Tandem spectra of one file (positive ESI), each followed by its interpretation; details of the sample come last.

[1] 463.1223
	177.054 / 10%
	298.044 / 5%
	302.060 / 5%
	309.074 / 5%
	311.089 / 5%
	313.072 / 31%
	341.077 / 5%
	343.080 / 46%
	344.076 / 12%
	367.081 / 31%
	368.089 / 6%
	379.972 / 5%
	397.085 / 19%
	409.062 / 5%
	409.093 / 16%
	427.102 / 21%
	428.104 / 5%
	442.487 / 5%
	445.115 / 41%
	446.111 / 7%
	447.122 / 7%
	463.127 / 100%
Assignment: C22H22O11, [M+H]+: Swertiajaponin or an isomer (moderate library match). COc1cc2oc(-c3ccc(O)c(O)c3)cc(=O)c2c(O)c1C1OC(CO)C(O)C(O)C1O Ambiguous: Isoscoparin (COc1cc(-c2cc(=O)c3c(O)c(C4OC(CO)C(O)C(O)C4O)c(O)cc3o2)ccc1O) fits too. Compound class: Phenylpropanoids and polyketides / Flavonoids. Retention time: 152 s.
Annotated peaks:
463.127 precursor
445.115 C22H21O10+ (H2O lost)
427.102 C22H19O9+ (2 H2O lost)
409.093 C22H17O8+ (3 H2O lost)
367.081 C20H15O7+ (C2H8O4 lost)
343.080 C18H15O7+
313.072 C17H13O6+

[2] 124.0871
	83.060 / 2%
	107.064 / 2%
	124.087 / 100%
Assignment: Composition C6H10N3+; not identified further. Retention time: 823 s.
Annotated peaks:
124.087 precursor
83.060 C4H7N2+ (C2H3N lost)

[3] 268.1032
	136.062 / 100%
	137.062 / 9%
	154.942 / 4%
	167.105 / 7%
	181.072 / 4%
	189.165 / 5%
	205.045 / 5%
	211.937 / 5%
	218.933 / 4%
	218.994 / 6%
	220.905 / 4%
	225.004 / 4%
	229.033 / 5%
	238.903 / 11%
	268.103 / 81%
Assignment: Likely formula C10H13N5O4 ([M+H]+, ion C10H14N5O4+). Class: Purine nucleosides. Retention time: 32 s.
Annotated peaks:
268.103 precursor
181.072 C7H9N4O2+ (C3H5NO2 lost)
136.062 C5H6N5+
Chance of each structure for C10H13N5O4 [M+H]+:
Adenosine, Nc1ncnc2c1ncn2C1OC(CO)C(O)C1O: 0.14
none of these: 0.86

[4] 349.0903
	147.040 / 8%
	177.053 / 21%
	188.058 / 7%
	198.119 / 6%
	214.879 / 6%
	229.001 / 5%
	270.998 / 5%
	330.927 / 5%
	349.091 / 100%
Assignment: Composition C15H18NaO8+; not identified further. This ion alone may not settle the call. Retention time: 93 s.
Annotated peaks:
349.091 precursor
147.040 C7H8NaO2+

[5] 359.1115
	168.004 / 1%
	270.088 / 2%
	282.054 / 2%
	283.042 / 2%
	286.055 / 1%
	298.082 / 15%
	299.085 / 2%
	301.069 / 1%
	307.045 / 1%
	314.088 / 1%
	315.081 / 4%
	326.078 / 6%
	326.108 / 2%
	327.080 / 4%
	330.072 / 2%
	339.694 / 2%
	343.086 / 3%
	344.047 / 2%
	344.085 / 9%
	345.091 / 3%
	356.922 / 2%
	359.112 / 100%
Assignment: Likely formula C19H18O7 ([M+H]+, ion C19H19O7+). Class: Flavonoids. Retention time: 337 s.
Annotated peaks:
359.112 precursor
301.069 C16H13O6+ (C3H6O lost)
Chance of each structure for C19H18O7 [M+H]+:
COc1cc(OC)c2c(=O)c(O)c(-c3ccc(OC)c(OC)c3)oc2c1: 0.27
COc1cc(-c2cc(=O)c3c(O)c(C)c(O)cc3o2)cc(OC)c1OC: 0.06
COc1cc(OC)cc(-c2oc3cc(OC)cc(OC)c3c(=O)c2O)c1: 0.04
none of these: 0.63

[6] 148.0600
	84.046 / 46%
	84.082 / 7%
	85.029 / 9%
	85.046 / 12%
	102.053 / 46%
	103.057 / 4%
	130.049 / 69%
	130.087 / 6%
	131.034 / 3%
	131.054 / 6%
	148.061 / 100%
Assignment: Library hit: glutamic acid; C5H9NO4; [M+H]+; NC(CCC(=O)O)C(=O)O. Compound class: Organic acids and derivatives > Carboxylic acids and derivatives. Retention time: 16 s.
Annotated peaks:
148.061 precursor
131.034 C5H7O4+ (NH3 lost)
130.049 C5H8NO3+ (H2O lost)
85.029 C4H5O2+ (CH5NO2 lost)

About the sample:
Organism or sample type: Citrus sinensis
Mass spectrometer: maXis 4G
This injection: material: leaf; extract: ethanol (100%)
Data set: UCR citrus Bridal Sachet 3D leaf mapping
Keywords: citrus, orange, HLB, greening, leaf
